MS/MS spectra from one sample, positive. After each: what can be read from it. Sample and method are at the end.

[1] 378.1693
86.097; I=1.00 C5H12N+,
70.066; I=0.36 C4H8N+,
150.059; I=0.20 C5H12NO2S+,
265.085; I=0.17 C9H17N2O5S+,
229.119; I=0.17 C10H17N2O4+,
201.124; I=0.13 C9H17N2O3+,
183.113; I=0.10 C9H15N2O2+,
104.053; I=0.08 C4H10NS+,
129.102; I=0.08 C6H13N2O+,
84.081; I=0.07 C5H10N+,
72.081; I=0.06 C4H10N+,
69.070; I=0.06 C5H9+,
120.081; I=0.05 C8H10N+,
155.082; I=0.05 C7H11N2O2+,
127.087; I=0.05 C6H11N2O+,
133.032; I=0.04 C5H9O2S+,
110.071; I=0.04,
171.077; I=0.04,
84.045; I=0.04,
88.040; I=0.04,
87.100; I=0.03,
219.079; I=0.03
C15H28N3O6S+; most likely C15H27N3O6S as [M+H]+. No structure assigned. Class: Polypeptides. Retention time: 2.1 min.
Chance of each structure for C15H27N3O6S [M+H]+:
Ile-Asp-Met, CCC(C)C(N)C(=O)NC(CC(=O)O)C(=O)NC(CCSC)C(=O)O: 0.50
other: 0.50

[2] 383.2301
127.087; I=1.00 C6H11N2O+,
70.066; I=0.87 C4H8N+,
155.082; I=0.58 C7H11N2O2+,
229.155; I=0.15 C11H21N2O3+,
86.097; I=0.13 C5H12N+,
110.071; I=0.10 C5H8N3+,
84.081; I=0.09 C5H10N+,
129.102; I=0.08 C6H13N2O+,
72.081; I=0.07 C4H10N+,
252.135; I=0.06 C12H18N3O3+,
84.045; I=0.06 C4H6NO+,
383.230; I=0.05 C18H31N4O5+ (precursor),
120.081; I=0.04,
102.055; I=0.03,
60.045; I=0.03
C18H31N4O5+; most likely C18H30N4O5 as [M+H]+. No structure assigned. Retention time: 2.2 min.
Chance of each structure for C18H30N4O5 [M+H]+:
CC(C)CC(NC(=O)C1CCCN1C(=O)C1CCCN1C(=O)CN)C(=O)O (in silico): 0.10
CCC(C)C(NC(=O)C1CCCN1C(=O)C1CCCN1C(=O)CN)C(=O)O (in silico): 0.06
other: 0.84

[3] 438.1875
114.092; I=1.00 C6H12NO+,
182.081; I=0.86 C9H12NO3+,
136.076; I=0.72 C8H10NO+,
142.087; I=0.68 C7H12NO2+,
72.081; I=0.60 C4H10N+,
165.055; I=0.54 C9H9O3+,
297.108; I=0.54 C13H17N2O6+,
70.066; I=0.51 C4H8N+,
251.103; I=0.37 C12H15N2O4+,
88.039; I=0.28 C3H6NO2+,
86.097; I=0.21 C5H12N+,
262.071; I=0.21 C13H12NO5+,
129.102; I=0.20 C6H13N2O+,
216.066; I=0.17 C12H10NO3+,
84.081; I=0.17 C5H10N+,
279.098; I=0.15 C13H15N2O5+,
237.087; I=0.15 C11H13N2O4+,
85.040; I=0.13 C3H5N2O+,
84.045; I=0.10 C4H6NO+,
257.114; I=0.09 C11H17N2O5+,
74.060; I=0.09 C3H8NO+,
233.093; I=0.07 C12H13N2O3+,
119.049; I=0.06 C8H7O+,
191.082; I=0.05 C10H11N2O2+,
120.081; I=0.05 C8H10N+,
147.044; I=0.05 C9H7O2+,
183.084; I=0.05,
110.072; I=0.04 C5H8N3+
C20H28N3O8+; most likely C20H27N3O8 as [M+H]+. No structure assigned. Class: Polypeptides. Retention time: 2.6 min.
Chance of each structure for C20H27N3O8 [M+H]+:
CC(=O)NC(C(=O)NC(CC(=O)O)C(=O)NC(Cc1ccc(O)cc1)C(=O)O)C(C)C (in silico): 0.22
other: 0.78

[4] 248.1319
159.084; I=1.00 C8H15OS+,
122.027; I=0.71 C3H8NO2S+,
127.112; I=0.48 C8H15O+,
109.101; I=0.24 C8H13+,
67.055; I=0.16 C5H7+,
132.011; I=0.12 C4H6NO2S+,
230.122; I=0.10 C11H20NO2S+,
148.043; I=0.08 C5H10NO2S+,
76.022; I=0.05 C2H6NS+,
248.133; I=0.04 C11H22NO3S+ (precursor),
57.034; I=0.04,
105.000; I=0.03,
84.960; I=0.03
C11H22NO3S+; most likely C11H21NO3S as [M+H]+. No structure assigned. Retention time: 3.0 min.
Chance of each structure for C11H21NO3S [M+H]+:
CCCCCC(=O)CCSCC(N)C(=O)O (in silico): 0.10
other: 0.90

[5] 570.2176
552.208; I=1.00 C26H34NO12+,
534.198; I=0.60 C26H32NO11+,
516.187; I=0.34 C26H30NO10+,
570.226; I=0.21,
553.211; I=0.14,
184.074; I=0.05,
86.097; I=0.04,
502.171; I=0.04,
148.004; I=0.04,
104.107; I=0.03,
70.065; I=0.03,
551.205; I=0.03
Precursor ion composition C26H36NO13+; no structure assigned. Retention time: 3.8 min.

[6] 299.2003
299.200; I=1.00 C20H27O2+ (precursor),
105.070; I=0.34 C8H9+,
143.086; I=0.32 C11H11+,
93.070; I=0.29 C7H9+,
131.086; I=0.28 C10H11+,
157.102; I=0.28 C12H13+,
129.070; I=0.26 C10H9+,
281.190; I=0.25 C20H25O+,
171.117; I=0.24 C13H15+,
119.086; I=0.24 C9H11+,
169.101; I=0.24 C13H13+,
91.054; I=0.24 C7H7+,
69.070; I=0.22 C5H9+,
67.055; I=0.21 C5H7+,
187.112; I=0.21 C13H15O+,
81.070; I=0.20 C6H9+,
117.070; I=0.19 C9H9+,
133.101; I=0.19 C10H13+,
155.086; I=0.19 C12H11+,
183.117; I=0.19 C14H15+,
145.101; I=0.18 C11H13+,
95.086; I=0.18 C7H11+,
199.148; I=0.17 C15H19+,
79.054; I=0.16 C6H7+,
211.111; I=0.15 C15H15O+,
159.117; I=0.14 C12H15+,
263.180; I=0.14 C20H23+,
215.143; I=0.08 C15H19O+
Composition C20H27O2+; not identified further. Retention time: 5.3 min.

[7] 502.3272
443.254; I=1.00 C21H41NaO6P+,
146.982; I=0.79 C2H5NaO4P+,
86.097; I=0.34 C5H12N+,
502.329; I=0.27 C24H50NNaO6P+ (precursor),
104.107; I=0.17 C5H14NO+,
140.068; I=0.10 C5H11NNaO2+,
444.256; I=0.05,
90.977; I=0.03
C24H50NNaO6P+; most likely C24H50NO6P as [M+Na]+. No structure assigned. Retention time: 5.8 min.

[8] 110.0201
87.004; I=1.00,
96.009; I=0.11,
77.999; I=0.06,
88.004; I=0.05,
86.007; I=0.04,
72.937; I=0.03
Unknown. Retention time: 5.8 min.

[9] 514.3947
89.060; I=1.00 C4H9O2+,
133.086; I=0.42 C6H13O3+,
71.086; I=0.34 C5H11+,
85.101; I=0.22 C6H13+,
177.112; I=0.15 C8H17O4+,
57.070; I=0.12 C4H9+,
104.107; I=0.06,
497.369; I=0.05 C25H53O9+,
215.201; I=0.03,
87.044; I=0.03,
171.175; I=0.03,
443.674; I=0.03,
117.091; I=0.03,
485.562; I=0.03
C25H56NO9+; most likely C25H52O9 as [M+NH4]+. No structure assigned. Retention time: 5.9 min.
Chance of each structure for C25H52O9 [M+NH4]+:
CCCCCCCCCOCCOCCOCCOCCOCCOCCOCCOCCO: 0.46
CC(C)CCCCCCOCCOCCOCCOCCOCCOCCOCCOCCO (in silico): 0.03
other: 0.51

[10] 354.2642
69.070; I=1.00 C5H9+,
91.054; I=0.84 C7H7+,
105.070; I=0.81 C8H9+,
119.086; I=0.76 C9H11+,
81.070; I=0.68 C6H9+,
67.055; I=0.60 C5H7+,
117.070; I=0.59 C9H9+,
103.075; I=0.57 C5H11O2+,
133.101; I=0.57 C10H13+,
165.091; I=0.57 C10H13O2+,
79.054; I=0.56 C6H7+,
147.081; I=0.54 C10H11O+,
93.070; I=0.49 C7H9+,
131.086; I=0.45 C10H11+,
129.070; I=0.44 C10H9+,
107.085; I=0.42 C8H11+,
308.899; I=0.41,
95.086; I=0.36 C7H11+,
143.086; I=0.36 C11H11+,
161.097; I=0.33 C11H13O+,
95.049; I=0.33 C6H7O+,
83.049; I=0.28 C5H7O+,
135.081; I=0.26 C9H11O+,
149.097; I=0.26 C10H13O+,
55.055; I=0.25 C4H7+,
121.101; I=0.25 C9H13+,
81.034; I=0.24 C5H5O+,
157.102; I=0.23 C12H13+
C20H36NO4+; most likely C20H32O4 as [M+NH4]+. No structure assigned. Retention time: 6.0 min.

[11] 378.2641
131.086; I=1.00 C10H11+,
93.070; I=0.65 C7H9+,
91.054; I=0.60 C7H7+,
79.055; I=0.54 C6H7+,
145.101; I=0.53 C11H13+,
129.070; I=0.49 C10H9+,
67.055; I=0.48 C5H7+,
81.070; I=0.42 C6H9+,
105.070; I=0.39 C8H9+,
95.086; I=0.37 C7H11+,
117.070; I=0.37 C9H9+,
143.086; I=0.32 C11H11+,
119.086; I=0.28 C9H11+,
141.070; I=0.27 C11H9+,
169.102; I=0.27 C13H13+,
147.080; I=0.26 C10H11O+,
133.101; I=0.25 C10H13+,
107.086; I=0.23 C8H11+,
109.101; I=0.23 C8H13+,
155.086; I=0.23 C12H11+,
121.101; I=0.21 C9H13+,
157.102; I=0.20 C12H13+,
159.081; I=0.19 C11H11O+,
173.096; I=0.18 C12H13O+,
197.096; I=0.17 C14H13O+,
159.117; I=0.17 C12H15+,
107.049; I=0.17 C7H7O+,
167.086; I=0.15 C13H11+
Composition C22H36NO4+; not identified further. Retention time: 6.0 min.

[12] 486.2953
443.254; I=1.00 C21H41NaO6P+,
425.243; I=0.34 C21H39NaO5P+,
486.297; I=0.25 C23H46NNaO6P+ (precursor),
363.289; I=0.21 C21H40NaO3+,
90.977; I=0.12,
444.257; I=0.08,
220.935; I=0.07,
145.998; I=0.07 C2H6NNaO3P+,
442.238; I=0.06,
206.162; I=0.06,
50.055; I=0.05,
168.122; I=0.05,
88.970; I=0.05
Composition C23H46NNaO6P+; not identified further. Class: Glycerophospholipids. Retention time: 6.1 min.

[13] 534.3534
104.107; I=1.00 C5H14NO+,
475.280; I=0.72 C22H45NaO7P+,
86.097; I=0.17 C5H12N+,
534.355; I=0.07 C25H54NNaO7P+ (precursor),
476.283; I=0.06,
431.257; I=0.05
C25H54NNaO7P+; most likely C25H54NO7P as [M+Na]+. No structure assigned. Retention time: 6.2 min.
Chance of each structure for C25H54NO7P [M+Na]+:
1-O-(2-methoxyhexadecyl)-glycerol-3-phosphocholine, CCCCCCCCCCCCCCC(COCC(O)COP(=O)([O-])OCC[N+](C)(C)C)OC: 0.30
CCCCCCCCCCCCCCCC(C)(O)OCC(O)COP(=O)([O-])OCC[N+](C)(C)C: 0.06
CCCCCCCCCCCCCCC(O)COCC(COP(=O)([O-])OCC[N+](C)(C)C)OC: 0.06
other: 0.58

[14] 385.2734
67.055; I=1.00 C5H7+,
79.054; I=0.92 C6H7+,
91.054; I=0.78 C7H7+,
105.070; I=0.76 C8H9+,
81.070; I=0.70 C6H9+,
93.070; I=0.70 C7H9+,
95.085; I=0.54 C7H11+,
385.275; I=0.50 C25H37O3+ (precursor),
107.086; I=0.46 C8H11+,
117.070; I=0.40 C9H9+,
119.086; I=0.34 C9H11+,
85.029; I=0.34 C4H5O2+,
131.086; I=0.33 C10H11+,
57.034; I=0.28 C3H5O+,
145.101; I=0.17 C11H13+,
69.070; I=0.17 C5H9+,
171.117; I=0.14 C13H15+,
121.101; I=0.13 C9H13+,
159.117; I=0.12 C12H15+,
250.938; I=0.12,
232.929; I=0.12,
317.207; I=0.12,
147.116; I=0.11 C11H15+,
109.101; I=0.11 C8H13+,
129.070; I=0.10 C10H9+,
173.132; I=0.10 C13H17+,
55.055; I=0.10 C4H7+,
133.102; I=0.09 C10H13+
Composition C25H37O3+; not identified further. Retention time: 6.2 min.

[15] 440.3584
89.060; I=1.00 C4H9O2+,
133.086; I=0.45 C6H13O3+,
62.061; I=0.32,
71.086; I=0.30 C5H11+,
85.101; I=0.28 C6H13+,
57.070; I=0.25 C4H9+,
75.044; I=0.18 C3H7O2+,
177.112; I=0.14 C8H17O4+,
423.333; I=0.13 C22H47O7+,
283.175; I=0.11 C12H27O7+,
397.272; I=0.09,
98.984; I=0.08,
229.217; I=0.06 C14H29O2+,
299.295; I=0.05 C19H39O2+,
73.065; I=0.04 C4H9O+,
90.977; I=0.04,
107.071; I=0.03,
57.034; I=0.03,
141.164; I=0.03,
155.010; I=0.03,
83.086; I=0.03,
239.149; I=0.03
Composition C22H50NO7+; not identified further. Class: Organooxygen compounds. Retention time: 6.3 min.

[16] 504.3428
104.107; I=1.00 C5H14NO+,
445.270; I=0.76 C21H43NaO6P+,
86.097; I=0.22 C5H12N+,
504.343; I=0.17 C24H52NNaO6P+ (precursor),
146.982; I=0.10 C2H5NaO4P+,
446.273; I=0.09
Composition C24H52NNaO6P+; not identified further. Class: Glycerophospholipids. Retention time: 6.4 min.

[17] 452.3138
280.300; I=1.00 C19H38N+,
298.310; I=0.45 C19H40NO+,
452.314; I=0.22 C22H47NO6P+ (precursor),
434.304; I=0.19 C22H45NO5P+,
84.081; I=0.12 C5H10N+,
162.022; I=0.11,
281.304; I=0.09,
155.011; I=0.08 C3H8O5P+,
95.086; I=0.07 C7H11+,
85.029; I=0.05 C4H5O2+
[M+H]+ of LPE O-17:1, C22H46NO6P. Retention time: 6.7 min.

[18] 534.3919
104.107; I=1.00 C5H14NO+,
184.074; I=0.14 C5H15NO4P+,
86.097; I=0.12 C5H12N+,
534.392; I=0.10 C28H57NO6P+ (precursor),
125.000; I=0.05 C2H6O4P+,
60.081; I=0.04 C3H10N+
Composition C28H57NO6P+; not identified further. Class: Glycerophospholipids. Retention time: 6.7 min.

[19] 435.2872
113.000; I=1.00 C3H6KO2+,
95.086; I=0.25 C7H11+,
81.070; I=0.17 C6H9+,
90.977; I=0.17,
67.055; I=0.16 C5H7+,
83.086; I=0.13 C6H11+,
109.101; I=0.13 C8H13+,
69.070; I=0.07 C5H9+,
187.037; I=0.07 C6H12KO4+,
97.101; I=0.07 C7H13+,
169.026; I=0.07 C6H10KO3+,
123.044; I=0.06 C7H7O2+,
123.117; I=0.06 C9H15+,
220.934; I=0.05,
380.378; I=0.04,
304.320; I=0.04,
75.045; I=0.04,
331.744; I=0.03,
93.069; I=0.03,
55.055; I=0.03,
105.070; I=0.03
Composition C24H44KO4+; not identified further. This ion alone may not settle the call. Retention time: 7.0 min.

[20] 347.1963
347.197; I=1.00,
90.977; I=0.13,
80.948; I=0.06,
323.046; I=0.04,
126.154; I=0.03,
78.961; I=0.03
No annotation. Retention time: 7.4 min.

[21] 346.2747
346.275; I=1.00 C22H36NO2+ (precursor),
305.247; I=0.30 C20H33O2+,
287.238; I=0.16 C20H31O+,
269.228; I=0.14 C20H29+,
107.086; I=0.09 C8H11+,
121.101; I=0.09 C9H13+,
93.070; I=0.07 C7H9+,
81.070; I=0.07 C6H9+,
67.055; I=0.07 C5H7+,
221.153; I=0.06 C14H21O2+,
95.086; I=0.06 C7H11+,
135.117; I=0.06 C10H15+,
131.086; I=0.05 C10H11+,
133.102; I=0.05 C10H13+,
109.101; I=0.05 C8H13+,
147.117; I=0.04 C11H15+,
119.085; I=0.04 C9H11+,
105.070; I=0.04 C8H9+,
123.116; I=0.04 C9H15+,
79.055; I=0.04 C6H7+,
69.979; I=0.04,
119.872; I=0.03,
134.855; I=0.03,
54.976; I=0.03
Composition C22H36NO2+; not identified further. Retention time: 7.8 min.

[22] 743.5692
184.074; I=1.00,
86.097; I=0.32 C5H12N+,
560.499; I=0.21 C34H67NNaO3+,
146.982; I=0.20 C2H5NaO4P+,
601.521; I=0.11,
349.213; I=0.10,
684.494; I=0.10 C36H72NNaO7P+,
602.524; I=0.05,
97.101; I=0.04 C7H13+,
81.070; I=0.04,
125.000; I=0.04,
743.580; I=0.04,
95.086; I=0.03,
83.086; I=0.03
Composition C39H81N2NaO7P+; not identified further. Retention time: 7.8 min.
